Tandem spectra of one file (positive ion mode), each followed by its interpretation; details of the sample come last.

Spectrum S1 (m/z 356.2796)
107.086:100[C8H11+] 109.101:99[C8H13+] 173.118:93[C9H17O3+ (loss of C11H21NO)] 79.054:84[C6H7+] 93.070:81[C7H9+] 81.070:63[C6H9+] 91.054:54[C7H7+] 105.070:54[C8H9+] 119.086:50[C9H11+] 125.096:50[C8H13O+] 121.101:46[C9H13+] 95.086:46[C7H11+] 275.200:40[C18H27O2+ (loss of C2H11NO2)] 133.101:39[C10H13+] 145.101:36[C11H13+] 97.101:31[C7H13+] 137.096:31[C9H13O+] 147.117:31[C11H15+] 83.086:27[C6H11+] 95.049:26[C6H7O+] 155.107:22[C9H15O2+] 135.080:21[C9H11O+] 201.148:20[C11H21O3+ (loss of C9H17NO)] 131.086:19[C10H11+] 117.070:16[C9H9+] 149.096:15[C10H13O+] 159.117:15[C12H15+ (loss of C8H23NO4)] 200.165:14[C11H22NO2+ (loss of C9H16O2)] 193.122:14[C12H17O2+ (loss of C8H21NO2)] 153.091:13[C9H13O2+] 173.132:13[C13H17+ (loss of C7H21NO4)] 135.117:12[C10H15+] 109.065:11[C7H9O+] 157.101:11[C12H13+ (loss of C8H25NO4)] 81.034:11[C5H5O+] 217.144:10[C11H21O4+ (loss of C9H17N)]
Assignment: Ion formula C20H38NO4+; adduct and structure open. Estimated probability 0.98. It comes off at 12.4 min.

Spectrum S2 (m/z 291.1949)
179.107:100[C11H15O2+ (loss of C7H12O)] 291.195:70[C18H27O3+ (precursor)] 107.049:23[C7H7O+ (loss of C11H20O2)] 273.185:22[C18H25O2+ (loss of H2O)] 79.054:20[C6H7+] 93.070:19[C7H9+ (loss of C11H18O3)] 105.070:18[C8H9+ (loss of C10H18O3)] 81.070:18[C6H9+] 133.101:17[C10H13+ (loss of C8H14O3)] 91.054:17[C7H7+] 263.201:15[C17H27O2+ (loss of CO)] 109.028:15 95.086:15[C7H11+ (loss of C11H16O3)] 123.044:14[C7H7O2+ (loss of C11H20O)] 149.096:14[C10H13O+ (loss of C8H14O2)] 107.086:13[C8H11+ (loss of C10H16O3)] 119.086:12[C9H11+ (loss of C9H16O3)] 95.049:12[C6H7O+ (loss of C12H20O2)] 131.085:11[C10H11+ (loss of C8H16O3)] 135.081:11[C9H11O+ (loss of C9H16O2)] 165.091:10[C10H13O2+ (loss of C8H14O)] 109.101:10[C8H13+ (loss of C10H14O3)] 161.096:9[C11H13O+ (loss of C7H14O2)] 109.065:8[C7H9O+ (loss of C11H18O2)] 145.101:8[C11H13+ (loss of C7H14O3)] 193.122:8 147.080:8[C10H11O+ (loss of C8H16O2)] 121.101:7[C9H13+ (loss of C9H14O3)] 143.086:7[C11H11+ (loss of C7H16O3)] 117.070:7[C9H9+ (loss of C9H18O3)] 157.101:6[C12H13+ (loss of C6H14O3)] 121.065:6[C8H9O+ (loss of C10H18O2)] 123.081:6[C8H11O+ (loss of C10H16O2)] 81.034:5 245.190:5 151.112:5[C10H15O+ (loss of C8H12O2)]
Assignment: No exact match. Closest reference: FA 18:4+1O, CCC=CCC1C(=O)C=CC1CCCCCCCC(=O)O ([M+H-H2O]+ 275.2006), shifted by +15.9949 (+O). That gives C18H27O3+. The link is tentative. It comes off at 12.3 min.

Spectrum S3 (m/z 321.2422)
275.200:100[C18H27O2+ (loss of C2H6O)] 107.086:64[C8H11+] 93.070:35[C7H9+] 79.054:33[C6H7+] 81.070:30[C6H9+] 321.242:29[C20H33O3+ (precursor)] 105.070:29[C8H9+] 149.096:27[C10H13O+ (loss of C10H20O2)] 133.101:27[C10H13+ (loss of C10H20O3)] 151.112:26[C10H15O+ (loss of C10H18O2)] 119.086:23[C9H11+] 95.049:23[C6H7O+] 91.054:23[C7H7+] 95.086:23[C7H11+] 121.101:22[C9H13+] 135.081:21[C9H11O+ (loss of C11H22O2)] 125.096:21[C8H13O+ (loss of C12H20O2)] 97.101:20[C7H13+] 147.117:17[C11H15+ (loss of C9H18O3)] 145.101:17[C11H13+ (loss of C9H20O3)] 257.190:16[C18H25O+ (loss of C2H8O2)] 107.049:16[C7H7O+] 159.117:15[C12H15+ (loss of C8H18O3)] 217.144:15 131.086:15[C10H11+ (loss of C10H22O3)] 109.101:15[C8H13+] 97.065:14[C6H9O+] 83.086:11[C6H11+] 303.231:10[C20H31O2+ (loss of H2O)] 177.128:9[C12H17O+ (loss of C8H16O2)] 109.065:9[C7H9O+] 239.179:8[C18H23+ (loss of C2H10O3)] 163.111:8[C11H15O+ (loss of C9H18O2)] 117.070:8[C9H9+] 137.096:8[C9H13O+ (loss of C11H20O2)] 135.117:7[C10H15+ (loss of C10H18O3)]
Assignment: Ion formula C20H33O3+; adduct and structure open. Estimated probability 1.00. It comes off at 12.3 min.

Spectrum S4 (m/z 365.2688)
365.269:100[C22H37O4+ (precursor)] 97.065:74[C6H9O+] 347.258:68[C22H35O3+ (loss of H2O)] 109.101:48[C8H13+] 273.185:47 319.227:44[C20H31O3+ (loss of C2H6O)] 93.070:36[C7H9+] 95.086:34[C7H11+] 135.117:33[C10H15+] 81.070:31[C6H9+] 107.086:30[C8H11+] 263.201:30[C17H27O2+ (loss of C5H10O2)] 135.081:29[C9H11O+] 85.065:27[C5H9O+] 119.086:25[C9H11+] 137.096:25[C9H13O+] 79.054:21[C6H7+] 151.112:21[C10H15O+] 91.054:20[C7H7+] 173.118:20[C9H17O3+ (loss of C13H20O)] 133.101:19[C10H13+] 107.049:18[C7H7O+] 147.117:18[C11H15+] 291.195:17[C18H27O3+ (loss of C4H10O)] 125.096:17[C8H13O+] 109.065:16[C7H9O+] 105.070:16[C8H9+] 97.101:16[C7H13+] 177.127:15[C12H17O+ (loss of C10H20O3)] 123.080:14[C8H11O+] 149.096:14[C10H13O+] 83.086:13[C6H11+] 153.127:13[C10H17O+] 161.096:12[C11H13O+] 121.101:12[C9H13+] 165.127:11[C11H17O+]
Assignment: Ion formula C22H37O4+; adduct and structure open. Estimated probability 0.94. It comes off at 12.4 min.

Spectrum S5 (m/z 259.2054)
259.206:100[C18H27O+ (precursor)] 241.195:50[C18H25+ (loss of H2O)] 171.117:29[C13H15+ (loss of C5H12O)] 105.070:20[C8H9+ (loss of C10H18O)] 81.070:20[C6H9+ (loss of C12H18O)] 143.086:18[C11H11+ (loss of C7H16O)] 95.086:15[C7H11+ (loss of C11H16O)] 185.133:15[C14H17+ (loss of C4H10O)] 179.143:15[C12H19O+ (loss of C6H8)] 161.133:14[C12H17+ (loss of C6H10O)] 107.086:13[C8H11+ (loss of C10H16O)] 79.055:13[C6H7+ (loss of C12H20O)] 91.054:12[C7H7+ (loss of C11H20O)] 129.070:12[C10H9+ (loss of C8H18O)] 147.117:12[C11H15+ (loss of C7H12O)] 93.070:10[C7H9+ (loss of C11H18O)] 119.086:10[C9H11+ (loss of C9H16O)] 131.086:10[C10H11+ (loss of C8H16O)] 133.101:9[C10H13+ (loss of C8H14O)] 157.101:8[C12H13+ (loss of C6H14O)] 173.133:8[C13H17+ (loss of C5H10O)] 199.148:8[C15H19+ (loss of C3H8O)] 97.065:8[C6H9O+ (loss of C12H18)] 145.101:7[C11H13+ (loss of C7H14O)] 117.070:7[C9H9+ (loss of C9H18O)] 175.148:7[C13H19+ (loss of C5H8O)] 189.128:7[C13H17O+ (loss of C5H10)] 121.101:7[C9H13+ (loss of C9H14O)] 159.117:6[C12H15+ (loss of C6H12O)] 109.065:6[C7H9O+ (loss of C11H18)] 231.210:5[C17H27+ (loss of CO)] 149.133:4[C11H17+ (loss of C7H10O)] 191.143:4[C13H19O+ (loss of C5H8)] 123.117:4[C9H15+ (loss of C9H12O)] 215.070:4 165.128:3[C11H17O+ (loss of C7H10)]
Assignment: Ion formula C18H27O+; adduct and structure open. Estimated probability 1.00. It comes off at 12.3 min.

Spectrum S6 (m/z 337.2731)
337.273:100[C21H37O3+ (precursor)] 81.070:72[C6H9+] 95.086:68[C7H11+] 109.101:38[C8H13+] 291.195:27 83.086:26[C6H11+] 93.070:25[C7H9+] 97.101:23[C7H13+] 79.054:22[C6H7+] 107.086:22[C8H11+] 121.101:17[C9H13+] 91.054:17[C7H7+] 119.086:16[C9H11+] 123.117:16[C9H15+] 273.185:16 125.096:15[C8H13O+] 133.101:14[C10H13+] 105.070:14[C8H9+] 263.237:13[C18H31O+ (loss of C3H6O2)] 123.081:10[C8H11O+] 135.117:9[C10H15+] 179.107:9[C11H15O2+ (loss of C10H22O)] 109.065:9[C7H9O+] 147.117:8[C11H15+ (loss of C10H22O3)] 245.226:8[C18H29+ (loss of C3H8O3)] 97.065:8[C6H9O+] 135.080:7[C9H11O+] 161.133:7[C12H17+ (loss of C9H20O3)] 131.086:6[C10H11+] 149.133:6[C11H17+ (loss of C10H20O3)] 163.148:6[C12H19+ (loss of C9H18O3)] 95.049:6[C6H7O+] 217.142:5 145.101:5[C11H13+ (loss of C10H24O3)] 137.133:5[C10H17+] 165.091:5[C10H13O2+ (loss of C11H24O)]
Assignment: Ion formula C21H37O3+; adduct and structure open. Estimated probability 1.00. It comes off at 12.3 min.

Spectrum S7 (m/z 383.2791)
97.065:100[C6H9O+] 291.195:62 111.044:39[C6H7O2+] 273.185:29 319.227:23[C20H31O3+ (loss of C2H8O2)] 95.086:17[C7H11+] 149.096:16[C10H13O+] 93.070:15[C7H9+] 125.096:13[C8H13O+] 81.070:13[C6H9+] 109.101:12[C8H13+] 153.091:11[C9H13O2+] 107.086:11[C8H11+] 107.049:10[C7H7O+] 133.101:10[C10H13+] 121.101:10[C9H13+] 161.096:9[C11H13O+] 83.049:9[C5H7O+] 119.086:9[C9H11+] 79.054:9[C6H7+] 175.112:8[C12H15O+] 99.044:8[C5H7O2+] 91.054:7[C7H7+] 137.096:7[C9H13O+] 193.122:7[C12H17O2+ (loss of C10H22O3)] 123.080:7[C8H11O+] 95.049:6[C6H7O+] 105.070:6[C8H9+] 173.118:6[C9H17O3+] 337.237:6[C20H33O4+ (loss of C2H6O)] 131.086:6[C10H11+] 135.081:6[C9H11O+] 179.107:6[C11H15O2+] 139.112:5[C9H15O+] 365.270:5[C22H37O4+ (loss of H2O)] 195.139:5[C12H19O2+ (loss of C10H20O3)]
Assignment: Ion formula C22H39O5+; adduct and structure open. Estimated probability 0.98. It comes off at 12.4 min.

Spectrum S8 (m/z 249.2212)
249.221:100[C17H29O+ (precursor)] 97.065:66[C6H9O+ (loss of C11H20)] 231.211:40[C17H27+ (loss of H2O)] 95.086:36[C7H11+ (loss of C10H18O)] 81.070:30[C6H9+ (loss of C11H20O)] 107.086:23[C8H11+ (loss of C9H18O)] 93.070:22[C7H9+ (loss of C10H20O)] 165.128:20[C11H17O+ (loss of C6H12)] 121.101:19[C9H13+ (loss of C8H16O)] 161.133:17[C12H17+ (loss of C5H12O)] 119.085:17[C9H11+ (loss of C8H18O)] 179.143:17[C12H19O+ (loss of C5H10)] 177.164:16[C13H21+ (loss of C4H8O)] 97.101:15[C7H13+ (loss of C10H16O)] 105.070:15[C8H9+ (loss of C9H20O)] 79.054:15[C6H7+ (loss of C11H22O)] 137.060:15 109.101:14[C8H13+ (loss of C9H16O)] 133.101:14[C10H13+ (loss of C7H16O)] 109.065:12[C7H9O+ (loss of C10H20)] 175.148:11[C13H19+ (loss of C4H10O)] 95.049:11[C6H7O+ (loss of C11H22)] 153.127:10[C10H17O+ (loss of C7H12)] 147.117:10[C11H15+ (loss of C6H14O)] 91.054:10[C7H7+ (loss of C10H22O)] 123.117:9[C9H15+ (loss of C8H14O)] 135.117:9[C10H15+ (loss of C7H14O)] 83.049:8[C5H7O+ (loss of C12H22)] 73.065:8[C4H9O+ (loss of C13H20)] 149.133:8[C11H17+ (loss of C6H12O)] 83.086:7[C6H11+ (loss of C11H18O)] 163.148:6[C12H19+ (loss of C5H10O)] 123.081:6[C8H11O+ (loss of C9H18)] 191.179:6[C14H23+ (loss of C3H6O)] 193.159:6[C13H21O+ (loss of C4H8)] 71.086:5[C5H11+ (loss of C12H18O)]
Assignment: Ion formula C17H29O+; adduct and structure open. Estimated probability 0.99. It comes off at 12.3 min.

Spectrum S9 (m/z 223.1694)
81.070:100[C6H9+ (loss of C8H14O2)] 93.070:87[C7H9+ (loss of C7H14O2)] 95.086:70[C7H11+ (loss of C7H12O2)] 135.117:65[C10H15+ (loss of C4H8O2)] 177.128:52[C12H17O+ (loss of C2H6O)] 149.133:52[C11H17+ (loss of C3H6O2)] 159.117:38[C12H15+ (loss of C2H8O2)] 107.086:27[C8H11+ (loss of C6H12O2)] 79.054:21[C6H7+ (loss of C8H16O2)] 133.101:16[C10H13+ (loss of C4H10O2)] 85.065:13[C5H9O+ (loss of C9H14O)] 131.086:13 91.054:12[C7H7+ (loss of C7H16O2)] 121.101:12[C9H13+ (loss of C5H10O2)] 223.169:11[C14H23O2+ (precursor)] 105.070:9[C8H9+ (loss of C6H14O2)] 117.070:7[C9H9+ (loss of C5H14O2)] 95.049:6[C6H7O+ (loss of C8H16O)] 109.101:5[C8H13+ (loss of C6H10O2)] 119.086:5[C9H11+ (loss of C5H12O2)] 83.086:5[C6H11+ (loss of C8H12O2)] 87.044:4[C4H7O2+ (loss of C10H16)] 149.097:4[C10H13O+ (loss of C4H10O)] 135.081:4[C9H11O+ (loss of C5H12O)] 111.080:4 101.060:4 97.065:4 83.049:3
Assignment: Ion formula C14H23O2+; adduct and structure open. Estimated probability 1.00. It comes off at 12.4 min.

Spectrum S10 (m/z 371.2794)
293.211:100[C18H29O3+ (loss of C3H10O2)] 71.086:87[C5H11+] 99.080:81[C6H11O+] 151.112:75[C10H15O+] 95.086:54[C7H11+] 275.200:52[C18H27O2+ (loss of C3H12O3)] 155.107:49[C9H15O2+] 195.138:32[C12H19O2+ (loss of C9H20O3)] 109.101:31[C8H13+] 321.242:30[C20H33O3+ (loss of CH6O2)] 137.096:26[C9H13O+] 177.128:24[C12H17O+ (loss of C9H22O4)] 93.070:23[C7H9+] 119.086:21[C9H11+] 81.070:19[C6H9+] 159.117:16[C12H15+] 307.226:15[C19H31O3+ (loss of C2H8O2)] 133.101:13[C10H13+] 149.133:13[C11H17+] 91.054:12[C7H7+] 107.085:11[C8H11+] 167.144:11[C11H19O+] 257.190:11[C18H25O+ (loss of C3H14O4)] 95.049:11[C6H7O+] 99.044:10[C5H7O2+] 131.086:9[C10H11+] 71.049:9[C4H7O+] 161.096:9[C11H13O+] 123.080:9[C8H11O+] 79.054:9[C6H7+] 121.101:8[C9H13+] 135.117:8[C10H15+] 173.118:8[C9H17O3+ (loss of C12H22O2)] 139.112:8[C9H15O+] 105.070:6[C8H9+] 165.128:6[C11H17O+]
Assignment: Ion C21H39O5+, likely [M+H]+ of C21H38O5; structure open. Estimated probability 0.87. It comes off at 12.4 min.

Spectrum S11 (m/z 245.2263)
245.226:100[C18H29+ (precursor)] 161.133:33[C12H17+ (loss of C6H12)] 133.101:32[C10H13+ (loss of C8H16)] 121.101:27[C9H13+ (loss of C9H16)] 81.070:26[C6H9+ (loss of C12H20)] 93.070:24[C7H9+ (loss of C11H20)] 95.086:24[C7H11+ (loss of C11H18)] 91.054:20[C7H7+ (loss of C11H22)] 147.117:20[C11H15+ (loss of C7H14)] 175.148:20[C13H19+ (loss of C5H10)] 119.086:20[C9H11+ (loss of C9H18)] 107.086:18[C8H11+ (loss of C10H18)] 79.054:16[C6H7+ (loss of C12H22)] 163.148:16[C12H19+ (loss of C6H10)] 105.070:16[C8H9+ (loss of C10H20)] 109.101:12[C8H13+ (loss of C10H16)] 135.117:12[C10H15+ (loss of C8H14)] 149.133:11[C11H17+ (loss of C7H12)] 123.117:8[C9H15+ (loss of C9H14)] 189.164:8[C14H21+ (loss of C4H8)] 83.086:6[C6H11+ (loss of C12H18)] 145.101:5[C11H13+ (loss of C7H16)] 159.117:4[C12H15+ (loss of C6H14)] 137.133:4[C10H17+ (loss of C8H12)] 203.180:4[C15H23+ (loss of C3H6)] 171.117:3 177.164:3[C13H21+ (loss of C5H8)] 97.101:3[C7H13+ (loss of C11H16)] 129.070:3 117.070:2[C9H9+ (loss of C9H20)] 151.148:1[C11H19+ (loss of C7H10)] 85.101:1 131.086:1 95.049:1 227.180:1 185.133:1
Assignment: Ion formula C18H29+; adduct and structure open. Estimated probability 1.00. It comes off at 12.4 min.

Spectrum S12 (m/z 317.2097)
317.210:100[C20H29O3+ (precursor)] 105.070:27[C8H9+] 161.096:22[C11H13O+ (loss of C9H16O2)] 91.054:22[C7H7+] 119.086:19[C9H11+ (loss of C11H18O3)] 133.101:19[C10H13+ (loss of C10H16O3)] 147.081:18[C10H11O+ (loss of C10H18O2)] 145.101:17[C11H13+ (loss of C9H16O3)] 271.169:17[C18H23O2+ (loss of C2H6O)] 109.065:15[C7H9O+] 131.086:15[C10H11+ (loss of C10H18O3)] 257.190:15[C18H25O+ (loss of C2H4O2)] 147.117:14[C11H15+ (loss of C9H14O3)] 175.112:13[C12H15O+ (loss of C8H14O2)] 159.081:13[C11H11O+ (loss of C9H18O2)] 133.065:12[C9H9O+ (loss of C11H20O2)] 93.070:11[C7H9+] 81.070:11[C6H9+] 117.070:10[C9H9+] 275.201:10[C18H27O2+ (loss of C2H2O)] 173.096:10[C12H13O+ (loss of C8H16O2)] 157.101:10[C12H13+ (loss of C8H16O3)] 107.049:9[C7H7O+] 79.054:8[C6H7+] 143.086:8[C11H11+ (loss of C9H18O3)] 129.070:8[C10H9+ (loss of C10H20O3)] 95.085:8[C7H11+] 121.065:8[C8H9O+ (loss of C12H20O2)] 145.065:7[C10H9O+ (loss of C10H20O2)] 107.086:7[C8H11+] 95.049:7[C6H7O+] 155.086:6[C12H11+ (loss of C8H18O3)] 128.062:6[C10H8+•] 109.101:6[C8H13+] 169.101:6[C13H13+ (loss of C7H16O3)] 163.112:5[C11H15O+ (loss of C9H14O2)]
Assignment: Ion formula C20H29O3+; adduct and structure open. Estimated probability 0.98. It comes off at 12.4 min.

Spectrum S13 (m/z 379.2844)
347.258:100[C22H35O3+ (loss of CH4O)] 135.080:25[C9H11O+] 107.086:22[C8H11+] 379.285:19[C23H39O4+ (precursor)] 177.127:17[C12H17O+] 93.070:17[C7H9+] 165.091:15[C10H13O2+] 209.154:13[C13H21O2+ (loss of C10H18O2)] 81.070:10[C6H9+] 95.086:10[C7H11+] 101.096:9[C6H13O+] 121.101:9[C9H13+] 181.159:8[C12H21O+ (loss of C11H18O3)] 149.133:7[C11H17+] 147.117:6[C11H15+] 191.143:6[C13H19O+ (loss of C10H20O3)] 119.086:6[C9H11+] 79.054:6[C6H7+] 123.081:6[C8H11O+] 139.075:6[C8H11O2+] 179.143:6[C12H19O+] 109.065:6[C7H9O+] 135.117:5[C10H15+] 91.054:5[C7H7+] 291.196:5[C18H27O3+ (loss of C5H12O)] 165.127:5[C11H17O+] 105.070:4[C8H9+] 109.101:4[C8H13+] 149.096:4 83.086:3 85.065:3 197.153:3 97.065:3 263.201:3 125.096:3
Assignment: Ion formula C23H39O4+; adduct and structure open. Estimated probability 0.99. It comes off at 12.4 min.

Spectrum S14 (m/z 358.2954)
217.144:100[C11H21O4+ (loss of C9H19N)] 277.216:89[C18H29O2+ (loss of C2H11NO2)] 125.096:84[C8H13O+] 97.101:73[C7H13+] 107.086:45[C8H11+] 99.080:33[C6H11O+] 71.086:32[C5H11+] 135.081:31[C9H11O+] 83.086:26[C6H11+] 153.091:26[C9H13O2+] 323.258:24[C20H35O3+ (loss of H2O + NH3)] 93.070:23[C7H9+] 151.112:22[C10H15O+] 79.054:21[C6H7+] 81.070:19[C6H9+] 305.247:19[C20H33O2+ (loss of 2 H2O + NH3)] 109.101:14[C8H13+] 259.206:13[C18H27O+ (loss of C2H13NO3)] 161.133:12[C12H17+ (loss of C8H23NO4)] 135.116:11[C10H15+] 95.085:10[C7H11+] 171.138:10[C10H19O2+ (loss of C10H21NO2)] 241.195:10[C18H25+ (loss of C2H15NO4)] 91.055:9[C7H7+] 133.101:8[C10H13+] 145.101:8[C11H13+] 179.143:7[C12H19O+ (loss of C8H21NO3)] 193.158:7[C13H21O+ (loss of C7H19NO3)] 105.070:7[C8H9+] 175.148:7[C13H19+ (loss of C7H21NO4)] 163.112:7[C11H15O+ (loss of C9H25NO3)] 121.101:6[C9H13+] 119.086:6[C9H11+] 117.070:6[C9H9+] 111.080:6[C7H11O+] 171.102:6[C9H15O3+ (loss of C11H25NO)]
Assignment: Best ion formula, uncertain: C20H40NO4+. Estimated probability 0.56. It comes off at 12.4 min.

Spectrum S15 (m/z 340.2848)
99.080:100[C6H11O+] 71.086:96[C5H11+] 277.216:62[C18H29O2+ (loss of C2H9NO)] 125.096:62[C8H13O+] 97.101:56[C7H13+] 217.144:54 151.112:52[C10H15O+ (loss of C10H23NO2)] 95.086:44[C7H11+] 294.214:40 226.181:39[C13H24NO2+ (loss of C7H14O)] 107.086:36[C8H11+] 126.128:36 93.070:35[C7H9+] 81.070:32[C6H9+] 79.054:27[C6H7+] 276.204:26 83.086:26[C6H11+] 109.101:23[C8H13+] 135.081:21[C9H11O+] 259.206:20[C18H27O+ (loss of C2H11NO2)] 153.091:20[C9H13O2+ (loss of C11H25NO)] 96.089:19 163.112:18[C11H15O+ (loss of C9H23NO2)] 161.133:18[C12H17+ (loss of C8H21NO3)] 152.115:17 121.101:17[C9H13+] 155.107:16[C9H15O2+ (loss of C11H23NO)] 119.085:16[C9H11+] 133.101:15[C10H13+] 305.247:15[C20H33O2+ (loss of H2O + NH3)] 323.257:14[C20H35O3+ (loss of NH3)] 105.070:14[C8H9+] 91.054:14[C7H7+] 95.049:13[C6H7O+] 145.101:12[C11H13+ (loss of C9H25NO3)] 322.246:12
Assignment: Ion formula C20H38NO3+; adduct and structure open. Estimated probability 0.91. It comes off at 12.4 min.

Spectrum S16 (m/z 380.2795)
154.123:100[C9H16NO+] 200.165:35[C11H22NO2+ (loss of C11H16O2)] 196.133:31[C11H18NO2+ (loss of C11H20O2)] 380.282:24[C22H38NO4+ (precursor)] 348.262:20 109.101:14[C8H13+] 242.175:14[C13H24NO3+ (loss of C9H14O)] 137.096:12[C9H13O+] 275.200:11[C18H27O2+ (loss of C4H11NO2)] 119.086:10[C9H11+] 133.101:10[C10H13+] 93.070:10[C7H9+] 107.086:9[C8H11+] 95.085:9[C7H11+] 91.054:7[C7H7+] 105.070:7[C8H9+] 81.070:6[C6H9+] 121.101:6[C9H13+] 79.054:6[C6H7+] 320.259:5[C20H34NO2+ (loss of C2H4O2)] 131.086:4[C10H11+] 147.117:4 135.080:4 100.076:4 136.112:4 123.080:4 257.190:4 292.226:3 303.232:3 145.101:3 159.117:3
Assignment: Best ion formula, uncertain: C22H38NO4+. Estimated probability 0.85. It comes off at 12.5 min.

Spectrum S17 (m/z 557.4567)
557.457:100[C36H61O4+ (precursor)] 81.070:21[C6H9+] 119.086:20[C9H11+] 95.086:18[C7H11+] 105.070:16[C8H9+] 131.086:11[C10H11+] 133.101:10[C10H13+] 521.437:9[C36H57O2+ (loss of 2 H2O)] 145.101:9[C11H13+] 175.148:9[C13H19+] 109.101:9[C8H13+] 93.070:9[C7H9+] 161.133:8[C12H17+] 91.054:8[C7H7+] 107.086:8[C8H11+] 539.447:7[C36H59O3+ (loss of H2O)] 79.054:6[C6H7+] 83.086:6[C6H11+] 121.101:6[C9H13+] 147.117:6[C11H15+] 173.133:5[C13H17+] 187.148:5[C14H19+] 123.117:5[C9H15+] 159.117:5[C12H15+] 117.070:5[C9H9+] 201.163:4[C15H21+] 189.164:4[C14H21+] 157.101:4[C12H13+] 97.101:4[C7H13+] 331.262:3[C22H35O2+] 135.116:3[C10H15+] 197.132:3[C15H17+] 317.249:3[C21H33O2+] 143.086:3[C11H11+] 149.133:3[C11H17+] 231.211:3[C17H27+]
Assignment: Best ion formula, uncertain: C36H61O4+. Estimated probability 0.70. It comes off at 12.3 min.

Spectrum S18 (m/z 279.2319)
81.070:100[C6H9+ (loss of C12H22O2)] 95.086:92[C7H11+ (loss of C11H20O2)] 109.101:37[C8H13+ (loss of C10H18O2)] 279.230:31[C18H31O2+ (precursor)] 123.117:20[C9H15+ (loss of C9H16O2)] 93.070:20[C7H9+ (loss of C11H22O2)] 79.054:15[C6H7+] 107.086:15[C8H11+ (loss of C10H20O2)] 137.133:13[C10H17+ (loss of C8H14O2)] 121.101:12[C9H13+ (loss of C9H18O2)] 83.086:9[C6H11+ (loss of C12H20O2)] 173.133:9 135.117:9[C10H15+ (loss of C8H16O2)] 149.133:7[C11H17+ (loss of C7H14O2)] 105.070:7[C8H9+ (loss of C10H22O2)] 119.086:7[C9H11+ (loss of C9H20O2)] 131.086:7[C10H11+ (loss of C8H20O2)] 91.054:7[C7H7+ (loss of C11H24O2)] 261.218:7 133.101:6[C10H13+ (loss of C8H18O2)] 159.117:6 109.065:6[C7H9O+ (loss of C11H22O)] 145.102:6[C11H13+ (loss of C7H18O2)] 219.057:5 95.049:5 149.096:5[C10H13O+ (loss of C8H18O)] 147.117:5[C11H15+ (loss of C7H16O2)] 123.081:5[C8H11O+ (loss of C10H20O)] 243.203:5 94.073:4 137.096:4[C9H13O+ (loss of C9H18O)] 187.149:4 209.154:4[C13H21O2+ (loss of C5H10)] 97.101:4[C7H13+ (loss of C11H18O2)] 151.149:4[C11H19+ (loss of C7H12O2)] 83.049:4
Assignment: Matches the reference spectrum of FA 18:3: C18H30O2, ion [M+H]+. It comes off at 12.2 min.

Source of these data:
Organism or sample type: Solanum lycopersicum
Instrument: Q Exactive
Sample: extract: methanol-water (1:1); time: 24h; material: Seedling; method: Scherzo column, positive ESI, Q Exactive
Study: Tomato Endophyte Positive Mode
